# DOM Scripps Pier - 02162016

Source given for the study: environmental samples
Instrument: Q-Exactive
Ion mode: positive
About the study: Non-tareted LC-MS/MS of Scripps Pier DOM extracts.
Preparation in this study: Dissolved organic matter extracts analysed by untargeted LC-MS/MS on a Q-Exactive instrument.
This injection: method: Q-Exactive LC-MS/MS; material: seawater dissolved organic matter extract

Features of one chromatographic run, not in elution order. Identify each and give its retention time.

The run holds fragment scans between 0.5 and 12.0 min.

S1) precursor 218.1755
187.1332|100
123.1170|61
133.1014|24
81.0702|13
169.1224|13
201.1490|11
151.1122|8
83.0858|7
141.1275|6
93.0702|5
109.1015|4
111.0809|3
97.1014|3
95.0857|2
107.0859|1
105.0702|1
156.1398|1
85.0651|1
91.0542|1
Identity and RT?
The ion is C11H24NO3+. Observed at 8.50 min.
Peak formulas, by exact mass: 81.0702 = C6H9+; 83.0858 = C6H11+; 93.0702 = C7H9+; 109.1015 = C8H13+; 123.1170 = C9H15+ loss of C2H9NO3; 133.1014 = C10H13+ loss of CH11NO3; 141.1275 = C9H17O+ loss of C2H7NO2; 151.1122 = C10H15O+ loss of CH9NO2; 169.1224 = C10H17O2+ loss of CH7NO; 187.1332 = C10H19O3+ loss of CH5N; 201.1490 = C11H21O3+ loss of NH3

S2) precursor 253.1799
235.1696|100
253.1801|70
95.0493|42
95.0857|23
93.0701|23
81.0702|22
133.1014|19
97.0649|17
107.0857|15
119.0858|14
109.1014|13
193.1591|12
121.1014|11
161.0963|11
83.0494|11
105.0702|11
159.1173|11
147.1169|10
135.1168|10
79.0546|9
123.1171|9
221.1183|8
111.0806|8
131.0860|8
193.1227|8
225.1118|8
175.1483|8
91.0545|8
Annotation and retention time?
Level 3: related to the [M+H]+ ion of 6-Oxocativic acid, CC1=CC(=O)C2C(C)(C)CCCC2(C)C1CCC(C)CC(=O)O, with -C5H8 (-68.0626 Da). Ion C15H25O3+, neutral C15H24O3. The formula is firmer than the structure. Observed at 8.37 min.
Peak formulas, by exact mass: 79.0546 = C6H7+; 81.0702 = C6H9+; 83.0494 = C5H7O+; 91.0545 = C7H7+; 93.0701 = C7H9+; 95.0493 = C6H7O+; 95.0857 = C7H11+; 97.0649 = C6H9O+; 105.0702 = C8H9+; 107.0857 = C8H11+; 109.1014 = C8H13+; 111.0806 = C7H11O+; 119.0858 = C9H11+; 121.1014 = C9H13+; 123.1171 = C9H15+; 131.0860 = C10H11+; 133.1014 = C10H13+; 135.1168 = C10H15+; 147.1169 = C11H15+; 159.1173 = C12H15+ loss of C3H10O3; 175.1483 = C13H19+ loss of C2H6O3; 193.1227 = C12H17O2+ loss of C3H8O; 235.1696 = C15H23O2+ loss of H2O; 253.1801 = C15H25O3+ precursor

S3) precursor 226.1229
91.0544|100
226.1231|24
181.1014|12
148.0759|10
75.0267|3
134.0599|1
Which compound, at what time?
Ion C15H16NO+, likely [M+H]+ of C15H15NO; structure open. Observed at 9.07 min.
Structure candidates for C15H15NO [M+H]+, most likely first: N,N-dibenzylformamide, O=CN(Cc1ccccc1)Cc1ccccc1 (35%); N-Benzyl-2-phenylacetamide, O=C(Cc1ccccc1)NCc1ccccc1 (12%); something else (53%)
Peak formulas, by exact mass: 91.0544 = C7H7+; 148.0759 = C9H10NO+ loss of C6H6; 181.1014 = C14H13+ loss of CH3NO; 226.1231 = C15H16NO+ precursor

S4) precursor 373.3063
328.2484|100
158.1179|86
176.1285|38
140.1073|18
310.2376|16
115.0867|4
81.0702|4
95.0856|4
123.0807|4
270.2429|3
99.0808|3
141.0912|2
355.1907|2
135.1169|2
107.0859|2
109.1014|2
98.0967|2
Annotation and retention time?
Best ion formula, uncertain: C20H41N2O4+. Observed at 8.94 min.
Peak formulas, by exact mass: 115.0867 = C5H11N2O+; 140.1073 = C8H14NO+; 158.1179 = C8H16NO2+; 176.1285 = C8H18NO3+; 310.2376 = C18H32NO3+ loss of C2H9NO; 328.2484 = C18H34NO4+ loss of C2H7N

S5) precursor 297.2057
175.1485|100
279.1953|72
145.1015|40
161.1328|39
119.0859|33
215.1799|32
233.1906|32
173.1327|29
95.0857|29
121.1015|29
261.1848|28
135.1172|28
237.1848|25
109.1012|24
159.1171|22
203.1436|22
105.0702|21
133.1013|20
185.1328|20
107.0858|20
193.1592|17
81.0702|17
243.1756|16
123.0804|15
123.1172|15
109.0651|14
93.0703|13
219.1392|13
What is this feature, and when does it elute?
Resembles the [M+H-H2O]+ spectrum of Dihydroartemisinin (CC1CCC2C(C)C(O)OC3OC4(C)CCC1C32OO4, m/z 267.1591); the precursor differs by +C2H6. Ion formula C17H29O4+. The formula is firmer than the structure. Observed at 8.71 min.
Peak formulas, by exact mass: 81.0702 = C6H9+; 93.0703 = C7H9+; 95.0857 = C7H11+; 105.0702 = C8H9+; 107.0858 = C8H11+; 109.0651 = C7H9O+; 109.1012 = C8H13+; 119.0859 = C9H11+; 121.1015 = C9H13+; 123.0804 = C8H11O+; 123.1172 = C9H15+; 133.1013 = C10H13+; 135.1172 = C10H15+; 145.1015 = C11H13+; 161.1328 = C12H17+; 175.1485 = C13H19+; 185.1328 = C14H17+; 193.1592 = C13H21O+; 203.1436 = C14H19O+ loss of C3H10O3; 215.1799 = C16H23+ loss of CH6O4; 233.1906 = C16H25O+ loss of CH2O2 + H2O; 237.1848 = C15H25O2+ loss of C2H4O2; 243.1756 = C17H23O+ loss of 3 H2O; 261.1848 = C17H25O2+ loss of 2 H2O; 279.1953 = C17H27O3+ loss of H2O

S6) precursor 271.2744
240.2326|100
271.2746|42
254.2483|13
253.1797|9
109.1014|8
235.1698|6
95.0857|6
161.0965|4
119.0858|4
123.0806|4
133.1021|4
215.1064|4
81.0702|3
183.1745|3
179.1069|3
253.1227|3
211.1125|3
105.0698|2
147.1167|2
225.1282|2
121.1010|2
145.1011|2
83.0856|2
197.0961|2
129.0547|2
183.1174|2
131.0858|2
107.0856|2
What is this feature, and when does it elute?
Ion C16H35N2O+, likely [M+H]+ of C16H34N2O; structure open. Observed at 8.54 min.
Peak formulas, by exact mass: 95.0857 = C7H11+; 109.1014 = C8H13+; 240.2326 = C15H30NO+ loss of CH5N; 254.2483 = C16H32NO+ loss of NH3; 271.2746 = C16H35N2O+ precursor

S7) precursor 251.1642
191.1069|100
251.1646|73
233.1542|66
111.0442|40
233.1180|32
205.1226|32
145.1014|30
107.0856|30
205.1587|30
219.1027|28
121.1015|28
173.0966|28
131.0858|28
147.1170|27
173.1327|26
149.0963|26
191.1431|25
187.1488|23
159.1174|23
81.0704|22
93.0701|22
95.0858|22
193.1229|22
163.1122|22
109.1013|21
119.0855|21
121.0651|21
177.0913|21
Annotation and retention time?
Ion C15H23O3+, likely [M+H]+ of C15H22O3; structure open. Observed at 8.20 min.
Peak formulas, by exact mass: 81.0704 = C6H9+; 93.0701 = C7H9+; 95.0858 = C7H11+; 107.0856 = C8H11+; 109.1013 = C8H13+; 111.0442 = C6H7O2+; 119.0855 = C9H11+; 121.0651 = C8H9O+; 121.1015 = C9H13+; 131.0858 = C10H11+; 145.1014 = C11H13+; 147.1170 = C11H15+; 149.0963 = C10H13O+; 159.1174 = C12H15+ loss of C3H8O3; 163.1122 = C11H15O+ loss of C4H8O2; 173.0966 = C12H13O+ loss of C3H10O2; 173.1327 = C13H17+ loss of C2H6O3; 177.0913 = C11H13O2+ loss of C4H10O; 187.1488 = C14H19+ loss of CH2O2 + H2O; 191.1069 = C12H15O2+ loss of C3H8O; 191.1431 = C13H19O+ loss of C2H4O2; 193.1229 = C12H17O2+ loss of C3H6O; 205.1226 = C13H17O2+ loss of C2H6O; 205.1587 = C14H21O+ loss of CH2O2; 233.1542 = C15H21O2+ loss of H2O; 251.1646 = C15H23O3+ precursor

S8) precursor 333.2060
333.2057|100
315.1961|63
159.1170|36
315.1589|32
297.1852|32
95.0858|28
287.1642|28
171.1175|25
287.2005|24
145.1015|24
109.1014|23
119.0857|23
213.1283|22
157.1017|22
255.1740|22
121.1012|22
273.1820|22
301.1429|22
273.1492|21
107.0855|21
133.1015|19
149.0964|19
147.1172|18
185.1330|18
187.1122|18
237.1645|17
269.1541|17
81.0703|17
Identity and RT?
The ion is C20H29O4+. Observed at 8.84 min.
Peak formulas, by exact mass: 81.0703 = C6H9+; 95.0858 = C7H11+; 107.0855 = C8H11+; 109.1014 = C8H13+; 119.0857 = C9H11+; 121.1012 = C9H13+; 133.1015 = C10H13+; 145.1015 = C11H13+; 147.1172 = C11H15+; 149.0964 = C10H13O+; 157.1017 = C12H13+; 159.1170 = C12H15+; 171.1175 = C13H15+; 185.1330 = C14H17+; 187.1122 = C13H15O+; 213.1283 = C15H17O+; 237.1645 = C18H21+ loss of C2H8O4; 255.1740 = C18H23O+ loss of C2H6O3; 269.1541 = C18H21O2+ loss of C2H8O2; 273.1492 = C17H21O3+ loss of C3H8O; 287.1642 = C18H23O3+ loss of C2H6O; 287.2005 = C19H27O2+ loss of CH2O2; 297.1852 = C20H25O2+ loss of 2 H2O; 315.1961 = C20H27O3+ loss of H2O; 333.2057 = C20H29O4+ precursor

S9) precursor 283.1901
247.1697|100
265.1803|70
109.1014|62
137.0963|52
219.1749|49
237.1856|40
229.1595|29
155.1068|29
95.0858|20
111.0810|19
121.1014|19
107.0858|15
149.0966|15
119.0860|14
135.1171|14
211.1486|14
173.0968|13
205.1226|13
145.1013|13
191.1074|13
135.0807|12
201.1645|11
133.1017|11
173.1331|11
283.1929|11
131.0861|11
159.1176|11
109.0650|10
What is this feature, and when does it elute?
The ion is C16H27O4+. Observed at 8.71 min.
Peak formulas, by exact mass: 95.0858 = C7H11+; 107.0858 = C8H11+; 109.0650 = C7H9O+; 109.1014 = C8H13+; 111.0810 = C7H11O+; 119.0860 = C9H11+; 121.1014 = C9H13+; 131.0861 = C10H11+; 133.1017 = C10H13+; 135.0807 = C9H11O+; 135.1171 = C10H15+; 137.0963 = C9H13O+; 145.1013 = C11H13+; 149.0966 = C10H13O+; 155.1068 = C9H15O2+; 173.1331 = C13H17+; 201.1645 = C15H21+ loss of CH6O4; 205.1226 = C13H17O2+ loss of C3H10O2; 211.1486 = C16H19+ loss of H8O4; 219.1749 = C15H23O+ loss of CH2O2 + H2O; 229.1595 = C16H21O+ loss of 3 H2O; 237.1856 = C15H25O2+ loss of CH2O2; 247.1697 = C16H23O2+ loss of 2 H2O; 265.1803 = C16H25O3+ loss of H2O; 283.1929 = C16H27O4+ precursor

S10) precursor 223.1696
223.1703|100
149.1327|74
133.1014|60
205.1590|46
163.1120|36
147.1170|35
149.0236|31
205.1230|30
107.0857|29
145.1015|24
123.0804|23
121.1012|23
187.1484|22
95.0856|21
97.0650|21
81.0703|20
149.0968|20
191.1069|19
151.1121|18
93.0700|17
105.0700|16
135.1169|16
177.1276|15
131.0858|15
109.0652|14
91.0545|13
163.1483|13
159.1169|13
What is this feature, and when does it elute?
The ion is C14H23O2+. Observed at 8.82 min.
Peak formulas, by exact mass: 81.0703 = C6H9+; 91.0545 = C7H7+; 93.0700 = C7H9+; 95.0856 = C7H11+; 97.0650 = C6H9O+; 105.0700 = C8H9+; 107.0857 = C8H11+; 109.0652 = C7H9O+; 121.1012 = C9H13+; 123.0804 = C8H11O+; 133.1014 = C10H13+ loss of C4H10O2; 135.1169 = C10H15+ loss of C4H8O2; 145.1015 = C11H13+ loss of C3H10O2; 147.1170 = C11H15+ loss of C3H8O2; 149.0968 = C10H13O+ loss of C4H10O; 149.1327 = C11H17+ loss of C3H6O2; 151.1121 = C10H15O+ loss of C4H8O; 159.1169 = C12H15+ loss of C2H8O2; 163.1120 = C11H15O+ loss of C3H8O; 163.1483 = C12H19+ loss of C2H4O2; 177.1276 = C12H17O+ loss of C2H6O; 187.1484 = C14H19+ loss of 2 H2O; 205.1590 = C14H21O+ loss of H2O; 223.1703 = C14H23O2+ precursor

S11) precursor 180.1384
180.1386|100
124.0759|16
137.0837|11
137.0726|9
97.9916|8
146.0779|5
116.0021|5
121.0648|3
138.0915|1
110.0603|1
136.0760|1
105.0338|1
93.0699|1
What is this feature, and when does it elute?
The ion is C11H18NO+. Observed at 8.73 min.
Peak formulas, by exact mass: 110.0603 = C6H8NO+ loss of C5H10; 121.0648 = C8H9O+ loss of C3H9N; 124.0759 = C7H10NO+ loss of C4H8; 136.0760 = C8H10NO+ loss of C3H8; 137.0837 = C8H11NO+•; 138.0915 = C8H12NO+ loss of C3H6; 180.1386 = C11H18NO+ precursor

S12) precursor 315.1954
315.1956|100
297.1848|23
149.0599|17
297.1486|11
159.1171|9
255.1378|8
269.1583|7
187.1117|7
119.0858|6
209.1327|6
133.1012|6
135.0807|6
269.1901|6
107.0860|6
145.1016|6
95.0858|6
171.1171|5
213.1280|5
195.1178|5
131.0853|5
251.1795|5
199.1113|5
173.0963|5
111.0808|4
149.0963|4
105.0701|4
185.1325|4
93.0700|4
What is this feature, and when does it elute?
The ion is C20H27O3+. Observed at 8.83 min.
Peak formulas, by exact mass: 93.0700 = C7H9+; 95.0858 = C7H11+; 105.0701 = C8H9+; 107.0860 = C8H11+; 111.0808 = C7H11O+; 119.0858 = C9H11+; 131.0853 = C10H11+; 133.1012 = C10H13+; 135.0807 = C9H11O+; 145.1016 = C11H13+; 149.0599 = C9H9O2+; 149.0963 = C10H13O+; 159.1171 = C12H15+; 171.1171 = C13H15+; 173.0963 = C12H13O+; 185.1325 = C14H17+; 187.1117 = C13H15O+; 195.1178 = C15H15+; 199.1113 = C14H15O+; 209.1327 = C16H17+; 213.1280 = C15H17O+; 251.1795 = C19H23+ loss of CH2O2 + H2O; 255.1378 = C17H19O2+ loss of C3H8O; 269.1901 = C19H25O+ loss of CH2O2; 297.1848 = C20H25O2+ loss of H2O; 315.1956 = C20H27O3+ precursor

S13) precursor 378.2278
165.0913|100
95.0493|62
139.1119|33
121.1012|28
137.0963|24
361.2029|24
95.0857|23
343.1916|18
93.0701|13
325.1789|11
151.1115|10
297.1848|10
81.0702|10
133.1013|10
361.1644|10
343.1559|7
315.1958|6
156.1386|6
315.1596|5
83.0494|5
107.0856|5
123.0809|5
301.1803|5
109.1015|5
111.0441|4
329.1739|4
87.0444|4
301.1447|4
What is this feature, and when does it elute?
The ion is C21H32NO5+. Observed at 8.78 min.
Peak formulas, by exact mass: 81.0702 = C6H9+; 83.0494 = C5H7O+; 87.0444 = C4H7O2+; 93.0701 = C7H9+; 95.0493 = C6H7O+; 95.0857 = C7H11+; 107.0856 = C8H11+; 109.1015 = C8H13+; 111.0441 = C6H7O2+; 121.1012 = C9H13+; 123.0809 = C8H11O+; 133.1013 = C10H13+; 137.0963 = C9H13O+; 139.1119 = C9H15O+; 151.1115 = C10H15O+; 156.1386 = C9H18NO+; 165.0913 = C10H13O2+; 297.1848 = C20H25O2+ loss of CH7NO3; 301.1447 = C18H21O4+ loss of C3H11NO; 301.1803 = C19H25O3+ loss of C2H7NO2; 315.1596 = C19H23O4+ loss of C2H9NO; 315.1958 = C20H27O3+ loss of CH5NO2; 343.1916 = C21H27O4+ loss of H2O + NH3; 361.2029 = C21H29O5+ loss of NH3

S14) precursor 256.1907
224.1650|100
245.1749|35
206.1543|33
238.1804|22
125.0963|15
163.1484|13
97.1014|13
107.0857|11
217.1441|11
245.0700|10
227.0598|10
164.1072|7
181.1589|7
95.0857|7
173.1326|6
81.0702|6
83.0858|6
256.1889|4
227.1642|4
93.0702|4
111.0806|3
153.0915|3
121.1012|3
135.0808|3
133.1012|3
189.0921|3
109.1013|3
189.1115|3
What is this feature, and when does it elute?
The ion is C14H26NO3+. Observed at 8.03 min.
Peak formulas, by exact mass: 81.0702 = C6H9+; 83.0858 = C6H11+; 95.0857 = C7H11+; 97.1014 = C7H13+; 107.0857 = C8H11+; 125.0963 = C8H13O+; 163.1484 = C12H19+ loss of C2H7NO3; 173.1326 = C13H17+ loss of CH9NO3; 181.1589 = C12H21O+ loss of C2H5NO2; 206.1543 = C13H20NO+ loss of CH6O2; 224.1650 = C13H22NO2+ loss of CH4O; 238.1804 = C14H24NO2+ loss of H2O; 256.1889 = C14H26NO3+ precursor
